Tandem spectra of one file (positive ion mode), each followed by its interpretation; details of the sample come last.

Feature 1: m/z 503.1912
85.0282/137 = C4H5O2+
137.0596/999 = C8H9O2+
161.0596/160 = C10H9O2+
175.0754/479 = C11H11O2+
187.0753/112 = C12H11O2+
199.0752/157 = C13H11O2+
251.1065/186 = C17H15O2+
279.1015/135 = C18H15O3+
291.1016/161 = C19H15O3+
311.1276/107 = C19H19O4+
-> Ion formula C26H31O10+; adduct and structure open. Retention time: 315 s.

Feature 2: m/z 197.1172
79.0544/174 = C6H7+
91.0546/351 = C7H7+
93.0702/392 = C7H9+
105.0703/479 = C8H9+ loss of C3H8O3
107.0860/999 = C8H11+ loss of C3H6O3
119.0861/131 = C9H11+ loss of C2H6O3
133.1019/769 = C10H13+ loss of CH2O2 + H2O
135.1176/273
161.0973/153
179.1081/177
-> Likely formula C11H16O3 ([M+H]+, ion C11H17O3+). Retention time: 316 s.
Candidates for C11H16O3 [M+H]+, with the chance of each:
- Loliolide, CC1(C)CC(O)CC2(C)OC(=O)C=C12 0.28
- 9-ethyl-8-hydroxy-4-oxatricyclo[5.2.1.02,6]decan-3-one, CCC1C(O)C2CC1C1C(=O)OCC21 0.09
- 8-hydroxy-5,5-dimethyl-4-oxatricyclo[5.2.1.02,6]decan-3-one, CC1(C)OC(=O)C2C3CC(O)C(C3)C21 0.07
- 8-ethyl-9-hydroxy-4-oxatricyclo[5.2.1.02,6]decan-3-one, CCC1C(O)C2CC1C1COC(=O)C21 0.06
- something else 0.50

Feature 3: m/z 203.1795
55.0541/110 = C4H7+
69.0697/214 = C5H9+
81.0697/999 = C6H9+
91.0541/140 = C7H7+
93.0697/120 = C7H9+
95.0853/193 = C7H11+
105.0697/476 = C8H9+ loss of C7H14
119.0855/305 = C9H11+ loss of C6H12
133.1011/242 = C10H13+ loss of C5H10
147.1169/338 = C11H15+ loss of C4H8
-> Ion formula C15H23+; adduct and structure open. Retention time: 318 s.

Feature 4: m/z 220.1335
94.0648/118 = C6H8N+
95.0726/212
106.0649/151 = C7H8N+
122.0598/301 = C7H8NO+ loss of C6H10O
123.0676/225 = C7H9NO+•
134.0599/333 = C8H8NO+ loss of C5H10O
150.0549/293 = C8H8NO2+ loss of C5H10
151.0627/999 = C8H9NO2+•
192.1385/154 = C12H18NO+ loss of CO
220.1332/60 = C13H18NO2+ (precursor)
-> Likely formula C13H17NO2 ([M+H]+, ion C13H18NO2+). Retention time: 320 s.

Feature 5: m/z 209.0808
55.0177/290 = C3H3O+
65.0384/201 = C5H5+
78.0462/297 = C6H6+•
91.0540/791 = C7H7+
95.0489/496 = C6H7O+
97.0646/177 = C6H9O+
103.0540/321 = C8H7+
106.0412/999 = C7H6O+•
121.0647/636 = C8H9O+ loss of C3H4O3
149.0598/272 = C9H9O2+ loss of C2H4O2
-> Ion formula C11H13O4+; adduct and structure open. Retention time: 321 s.

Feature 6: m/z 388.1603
69.0332/306 = C4H5O+
81.0332/204 = C5H5O+
85.0281/999 = C4H5O2+
87.0073/363 = C3H3O3+
97.0281/319 = C5H5O2+
99.0438/182 = C5H7O2+
105.0179/316 = C3H5O4+
109.0281/313 = C6H5O2+
127.0387/450 = C6H7O3+
159.0287/188 = C6H7O5+
-> Likely formula C17H22O9 ([M+NH4]+, ion C17H26NO9+). Retention time: 322 s.
Candidates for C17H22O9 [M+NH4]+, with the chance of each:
- O=C(O)CC(=O)OCC1OC(OCCc2ccccc2)C(O)C(O)C1O (in silico) 0.15
- something else 0.85

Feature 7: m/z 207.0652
65.0384/57 = C5H5+
89.0385/49 = C7H5+
91.0540/999 = C7H7+
95.0489/34
115.9640/70
119.0490/527 = C8H7O+ loss of C3H4O3
132.0202/35
135.0440/37
147.0441/225 = C9H7O2+ loss of C2H4O2
149.0231/55 = C8H5O3+ loss of C3H6O
-> Ion formula C11H11O4+; adduct and structure open. Class: Cinnamic acids and derivatives. Retention time: 327 s.

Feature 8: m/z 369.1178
69.0332/93 = C4H5O+
81.0333/371 = C5H5O+
85.0281/130 = C4H5O2+
91.0540/176 = C7H7+
99.0436/46 = C5H7O2+
119.0489/408 = C8H7O+
147.0440/635 = C9H7O2+
171.0220/41
175.0390/999 = C10H7O3+
207.0652/858 = C11H11O4+
-> Ion formula C17H21O9+; adduct and structure open. Class: Cinnamic acids and derivatives. Retention time: 327 s.

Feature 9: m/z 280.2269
60.0442/431 = C2H6NO+
69.0696/741 = C5H9+
81.0696/811 = C6H9+
93.0696/340 = C7H9+
95.0852/608 = C7H11+
105.0696/367 = C8H9+
107.0852/425 = C8H11+
109.1009/999 = C8H13+
121.1009/417 = C9H13+
147.1168/630 = C11H15+
-> Tentative composition C17H30NO2+. Retention time: 328 s.

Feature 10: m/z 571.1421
85.0279/69 = C4H5O2+
155.0309/157 = C5H8NaO4+
271.0599/319 = C15H11O5+
293.0423/805 = C15H10NaO5+
301.0896/999 = C11H18NaO8+
302.0254/76
374.9979/161
407.0731/74 = C20H16NaO8+
425.0850/123
571.1428/206 = C26H28NaO13+ (precursor)
-> Likely formula C26H28O13 ([M+Na]+, ion C26H28NaO13+). Class: Flavonoids. Retention time: 330 s.

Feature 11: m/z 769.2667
185.0421/159 = C6H10NaO5+
201.0370/85 = C6H10NaO6+
203.0529/156 = C6H12NaO6+
381.1178/166 = C18H21O9+
410.1349/430 = C23H22O7+•
411.1423/141
571.1780/111
572.1857/401
607.2148/141 = C31H36NaO11+
769.2680/999 = C37H46NaO16+ (precursor)
-> Likely formula C37H46O16 ([M+Na]+, ion C37H46NaO16+). This ion alone may not settle the call. Retention time: 332 s.

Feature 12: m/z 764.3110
137.0595/154 = C8H9O2+
151.0391/198 = C8H7O3+
153.0544/852 = C8H9O3+
163.0752/193 = C10H11O2+
167.0704/150 = C9H11O3+
191.0702/464 = C11H11O3+
247.0975/179
325.1072/999 = C19H17O5+
339.1232/145 = C20H19O5+
357.1337/394 = C20H21O6+
-> Likely formula C37H46O16 ([M+NH4]+, ion C37H50NO16+). Retention time: 332 s.
Candidates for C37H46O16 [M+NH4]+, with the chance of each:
- COc1cc(C(O)C(CO)Oc2c(OC)cc(C3Oc4c(OC)cc(C=CCO)cc4C3COC3OC(CO)C(O)C(O)C3O)cc2OC)ccc1O 0.12
- COc1cc(C(O)C(CO)Oc2c(OC)cc(C3Oc4c(OC)cc(C=CCO)cc4C3CO)cc2OC)ccc1OC1OC(CO)C(O)C(O)C1O (in silico) 0.03
- something else 0.85

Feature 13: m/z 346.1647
105.0696/245 = C8H9+
133.0645/415 = C9H9O+
137.0597/146 = C8H9O2+
161.0595/749 = C10H9O2+
167.0704/186 = C9H11O3+
175.0754/220 = C11H11O2+
178.0620/129 = C10H10O3+•
179.0702/81 = C10H11O3+
193.0858/680 = C11H13O3+
194.0936/999 = C11H14O3+•
-> Ion formula C19H24NO5+; adduct and structure open. Retention time: 337 s.

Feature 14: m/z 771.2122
145.0284/182 = C9H5O2+
177.0547/999 = C10H9O3+
271.0602/446 = C15H11O5+
325.0703/225 = C18H13O6+
337.0698/164 = C19H13O6+
355.0813/124 = C19H15O7+
379.0813/191 = C21H15O7+
391.0807/66 = C22H15O7+
403.0818/122 = C23H15O7+
421.0919/87 = C23H17O8+
-> Ion formula C37H39O18+; adduct and structure open. Retention time: 337 s.

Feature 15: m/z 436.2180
81.0696/188 = C6H9+
85.0282/487 = C4H5O2+
87.0074/169
93.0696/281 = C7H9+
97.0281/326 = C5H5O2+
105.0181/186
107.0853/220 = C8H11+
127.0388/255 = C6H7O3+
135.1167/599 = C10H15+
153.1272/999 = C10H17O+
-> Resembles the [M+NH4]+ spectrum of 2-[(2E)-4-hydroxy-3,7-dimethylocta-2,6-dienoxy]-6-(hydroxymethyl)oxane-3,4,5-triol (CC(C)=CCC(O)C(C)=CCOC1OC(CO)C(O)C(O)C1O, m/z 350.2173); the precursor differs by +C3H2O3. Likely C19H30O10, observed as [M+NH4]+. The link is tentative. Retention time: 341 s.

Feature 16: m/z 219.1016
91.0542/238 = C7H7+
129.0699/852 = C10H9+ loss of C3H6O3
131.0856/788 = C10H11+ loss of C3H4O3
141.0699/714 = C11H9+ loss of C2H6O3
157.0648/289 = C11H9O+ loss of C2H6O2
158.0726/339 = C11H10O+•
159.0805/245 = C11H11O+ loss of C2H4O2
174.0677/999 = C11H10O2+•
186.0676/190 = C12H10O2+•
189.0911/352 = C12H13O2+ loss of CH2O
-> Ion formula C13H15O3+; adduct and structure open. Retention time: 345 s.

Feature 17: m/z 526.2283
131.0490/46 = C9H7O+
151.0759/42 = C9H11O2+
161.0593/57 = C10H9O2+
163.0752/201 = C10H11O2+
167.0704/999 = C9H11O3+
181.0867/77
187.0762/49
193.0859/310 = C11H13O3+
233.1181/68
386.1476/41
-> Likely formula C25H32O11 ([M+NH4]+, ion C25H36NO11+). Retention time: 349 s.

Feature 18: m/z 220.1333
55.0541/738 = C4H7+
83.0489/322 = C5H7O+
91.0540/122 = C7H7+
93.0696/221 = C7H9+
103.0539/123 = C8H7+
121.0646/999 = C8H9O+ loss of C5H9NO
130.0732/105
132.0887/95
142.0732/92
175.0713/113
-> Ion formula C13H18NO2+; adduct and structure open. Retention time: 354 s.

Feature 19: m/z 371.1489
101.0596/117 = C5H9O2+
107.0488/195 = C7H7O+
111.0437/121 = C6H7O2+
133.0643/116 = C9H9O+
135.0441/115 = C8H7O2+
137.0595/104 = C8H9O2+
159.0801/111 = C11H11O+
167.0702/999 = C9H11O3+
175.0755/258 = C11H11O2+
187.0752/223 = C12H11O2+
-> Tentative composition C21H23O6+. Retention time: 357 s.

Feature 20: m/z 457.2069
103.8899/51
107.0853/150 = C8H11+
121.1012/88 = C9H13+
133.1012/999 = C10H13+
135.0800/71 = C9H11O+
137.0961/656 = C9H13O+
149.1328/141 = C11H17+
163.1485/52 = C12H19+
173.1322/60 = C13H17+
191.1434/390 = C13H19O+
-> Ion formula C22H33O10+; adduct and structure open. Retention time: 358 s.

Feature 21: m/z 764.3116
131.0491/346 = C9H7O+
137.0597/888 = C8H9O2+
151.0389/503 = C8H7O3+
163.0753/942 = C10H11O2+
167.0705/100 = C9H11O3+
175.0752/111 = C11H11O2+
181.0497/173 = C9H9O4+
191.0702/999 = C11H11O3+
387.1438/108 = C21H23O7+
517.1841/217
-> Likely formula C37H46O16 ([M+NH4]+, ion C37H50NO16+). Retention time: 360 s.

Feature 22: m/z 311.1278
133.0645/111 = C9H9O+
137.0595/999 = C8H9O2+
155.0491/72 = C11H7O+
159.0803/121 = C11H11O+
161.0597/90 = C10H9O2+
187.0754/181 = C12H11O2+
191.0854/306 = C15H11+
219.0807/443 = C16H11O+ loss of C3H8O3
247.0753/106 = C17H11O2+ loss of C2H8O2
251.1070/392 = C17H15O2+ loss of C2H4O2
-> Ion formula C19H19O4+; adduct and structure open. Retention time: 361 s.

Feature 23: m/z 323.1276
109.0645/88 = C7H9O+
133.0648/127 = C9H9O+
137.0596/999 = C8H9O2+
161.0596/500 = C10H9O2+
199.0752/242 = C13H11O2+
203.0852/115 = C16H11+
231.0811/245
259.0753/137 = C18H11O2+ loss of C2H8O2
263.1064/97 = C18H15O2+ loss of C2H4O2
291.1027/100
-> Ion formula C20H19O4+; adduct and structure open. Retention time: 362 s.

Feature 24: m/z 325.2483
67.0539/75 = C5H7+
69.0695/35
95.0853/19
109.1009/170 = C8H13+
119.0854/30
135.0437/21
137.0595/27
137.0961/44 = C9H13O+
154.1226/999 = C9H16NO+
171.1493/187 = C9H19N2O+
-> Likely formula C18H32N2O3 ([M+H]+, ion C18H33N2O3+). Retention time: 362 s.

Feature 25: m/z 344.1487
91.0541/88 = C7H7+ benzyl/tropylium
93.0698/49 = C7H9+
103.0541/28 = C8H7+
119.0490/320 = C8H7O+
121.0646/632 = C8H9O+
147.0439/534 = C9H7O2+ coumaroyl acylium
157.0395/17
175.0389/999 = C10H7O3+
192.0413/19
207.0650/691 = C11H11O4+
-> C19H21NO5, seen as [M+H]+. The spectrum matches N-trans-Sinapoyltyramine, COc1cc(C=CC(=O)NCCc2ccc(O)cc2)cc(OC)c1O (MSI level 2). Retention time: 365 s.

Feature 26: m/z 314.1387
89.0385/25
91.0540/32 = C7H7+ benzyl/tropylium
93.0697/89 = C7H9+
103.0540/39 = C8H7+
117.0333/148 = C8H5O+
121.0646/999 = C8H9O+
145.0282/774 = C9H5O2+
147.0439/23 = C9H7O2+ coumaroyl acylium
149.0596/32 = C9H9O2+
177.0545/959 = C10H9O3+ feruloyl acylium
-> Neutral formula C18H19NO4 ([M+H]+); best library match feruloyltyramine, SMILES COc1cc(C=CC(=O)NCCc2ccc(O)cc2)ccc1O. Retention time: 366 s.

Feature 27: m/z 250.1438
55.0539/999 = C4H7+
83.0488/460 = C5H7O+
91.0538/140 = C7H7+
95.0488/32
119.0489/100 = C8H7O+
136.0514/12
151.0752/235 = C9H11O2+ loss of C5H9NO
-> Ion formula C14H20NO3+; adduct and structure open. Retention time: 366 s.

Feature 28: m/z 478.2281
69.0332/187 = C4H5O+
85.0281/767 = C4H5O2+
87.0074/221 = C3H3O3+
97.0280/254 = C5H5O2+
105.0178/244 = C3H5O4+
109.0280/268 = C6H5O2+
127.0387/388 = C6H7O3+
135.1166/999 = C10H15+
177.1271/179 = C12H17O+
195.1378/193 = C12H19O2+
-> Likely formula C21H32O11 ([M+NH4]+, ion C21H36NO11+). Retention time: 369 s.
Candidates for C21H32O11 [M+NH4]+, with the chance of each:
- CCC=CCC1C(CC(=O)O)CCC1OC1OC(COC(=O)CC(=O)O)C(O)C(O)C1O (in silico) 0.12
- something else 0.88

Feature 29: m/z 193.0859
58.0649/523
65.9405/36
70.9416/43
82.9329/104
106.0733/43
107.0489/328 = C7H7O+ loss of C4H6O2
118.9543/88
123.9321/37
129.9458/38
135.0440/999 = C8H7O2+ loss of C3H6O
-> Ion formula C11H13O3+; adduct and structure open. Retention time: 375 s.
Candidates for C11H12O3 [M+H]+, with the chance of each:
- Piperonyl acetone, CC(=O)CCc1ccc2c(c1)OCO2 0.19
- something else 0.81

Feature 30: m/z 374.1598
91.0542/72 = C7H7+
95.0491/11
119.0492/265 = C8H7O+
147.0441/429 = C9H7O2+
151.0755/162 = C9H11O2+
157.0396/13
175.0391/999 = C10H7O3+
179.0705/10
207.0654/718 = C11H11O4+
-> Ion formula C20H24NO6+; adduct and structure open. Class: Cinnamic acids and derivatives. Retention time: 375 s.

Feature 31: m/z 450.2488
136.0515/38
139.0750/149 = C8H11O2+
151.0750/398 = C9H11O2+
167.0701/347 = C9H11O3+
172.0881/55
177.0909/70 = C11H13O2+
188.0829/110 = C12H12O2+•
189.0906/193 = C12H13O2+
203.1064/999 = C13H15O2+
221.1174/69 = C13H17O3+
-> Likely formula C24H32O7 ([M+NH4]+, ion C24H36NO7+). Retention time: 381 s.
Candidates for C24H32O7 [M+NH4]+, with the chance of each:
- CCOC(c1ccc(OC)c(OC)c1)C1COC(c2ccc(OC)c(OC)c2)C1CO (in silico) 0.07
- 2,5-bis(3,4-dimethoxyphenyl)-3,4-bis(methoxymethyl)oxolane, COCC1C(c2ccc(OC)c(OC)c2)OC(c2ccc(OC)c(OC)c2)C1COC 0.06
- COCC1C(c2ccc(OC)c(OC)c2)c2cc(OC)c(OC)cc2CC1(O)COC 0.03
- something else 0.84

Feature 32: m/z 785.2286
119.0489/31
147.0438/71 = C9H7O2+
175.0388/323 = C10H7O3+
207.0648/999 = C11H11O4+
295.0597/41 = C17H11O5+
313.0702/821 = C17H13O6+
337.0694/28
379.0800/31
397.0908/23
415.1010/46 = C21H19O9+
-> Ion formula C38H41O18+; adduct and structure open. Retention time: 382 s.

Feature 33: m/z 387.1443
137.0596/999 = C8H9O2+
151.0393/66 = C8H7O3+
151.0754/155 = C9H11O2+
163.0762/56
167.0702/153 = C9H11O3+
173.0598/69 = C11H9O2+
181.0498/211 = C9H9O4+
191.0707/73 = C11H11O3+
203.1070/86 = C13H15O2+
339.0536/43
-> Ion formula C21H23O7+; adduct and structure open. Retention time: 383 s.

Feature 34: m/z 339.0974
137.0594/50 = C8H9O2+
145.0286/140 = C9H5O2+
177.0548/148 = C10H9O3+
206.2562/36
239.0813/126 = C14H11N2O2+
243.2229/35
265.0602/98 = C15H9N2O3+ loss of C3H6O2
267.0768/999 = C15H11N2O3+ loss of C3H4O2
283.0700/57 = C15H11N2O4+ loss of C3H4O
339.0983/90 = C18H15N2O5+ (precursor)
-> Tentative composition C18H15N2O5+. Retention time: 383 s.

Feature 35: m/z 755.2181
117.0334/18
145.0283/137 = C9H5O2+
177.0546/999 = C10H9O3+
271.0602/66 = C15H11O5+
295.0592/23
313.0706/678 = C17H13O6+
337.0699/22
379.0810/31
415.1000/59 = C21H19O9+
433.1142/35
-> Likely formula C37H38O17 ([M+H]+, ion C37H39O17+). Retention time: 387 s.
Candidates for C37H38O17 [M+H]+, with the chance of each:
- COc1cc(C=CC(=O)OCC2OC(c3c(O)cc4oc(-c5ccc(O)cc5)cc(=O)c4c3O)C(OC3OC(C)C(O)C(O)C3O)C(O)C2O)ccc1O (in silico) 0.09
- COc1cc(C=CC(=O)OCC2OC(c3c(O)cc(O)c4c(=O)cc(-c5ccc(O)cc5)oc34)C(OC3OC(C)C(O)C(O)C3O)C(O)C2O)ccc1O (in silico) 0.06
- something else 0.85

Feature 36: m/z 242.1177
72.9370/102
77.0384/46 = C6H5+
90.9474/134
91.0538/118 = C7H7+
93.0696/164 = C7H9+
95.0488/94 = C6H7O+
105.0332/999 = C7H5O+
113.9635/410
121.0645/861 = C8H9O+
141.9584/102
-> Ion formula C15H16NO2+; adduct and structure open. Retention time: 387 s.

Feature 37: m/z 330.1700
95.0852/139 = C7H11+
97.0646/137 = C6H9O+
121.1010/414 = C9H13+
162.0549/999 = C9H8NO2+
167.1069/347 = C10H15O2+
175.0630/221 = C10H9NO2+•
176.0344/395 = C9H6NO3+
176.0707/829 = C10H10NO2+
181.1224/173 = C11H17O2+
212.0710/202 = C13H10NO2+
-> Ion formula C19H24NO4+; adduct and structure open. Retention time: 388 s.

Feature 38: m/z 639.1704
119.0490/81 = C8H7O+
147.0436/142 = C9H7O2+
175.0388/485 = C10H7O3+
207.0651/999 = C11H11O4+
207.0877/31
295.0616/38
313.0708/673 = C17H13O6+
337.0716/33
397.0873/31
424.7989/32
-> Likely formula C32H30O14 ([M+H]+, ion C32H31O14+). Retention time: 390 s.
Candidates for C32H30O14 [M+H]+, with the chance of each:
- COc1cc(C=CC(=O)OC2C(c3c(O)cc4oc(-c5ccc(O)cc5)cc(=O)c4c3O)OC(CO)C(O)C2O)cc(OC)c1O 0.44
- COc1cc(C=CC(=O)Oc2cc3oc(-c4ccc(O)cc4)cc(=O)c3c(O)c2C2OC(CO)C(O)C(O)C2O)cc(OC)c1O 0.04
- something else 0.52

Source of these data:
Organism: Piper
Mass spectrometer: Orbitrap ID-X
Preparation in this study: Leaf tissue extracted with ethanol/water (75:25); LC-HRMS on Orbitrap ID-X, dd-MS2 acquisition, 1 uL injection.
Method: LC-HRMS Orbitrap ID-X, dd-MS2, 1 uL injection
Extract: ethanol/water 75:25
Material: leaf
Title: Piper Plants LC-HRMS Screening
Tags: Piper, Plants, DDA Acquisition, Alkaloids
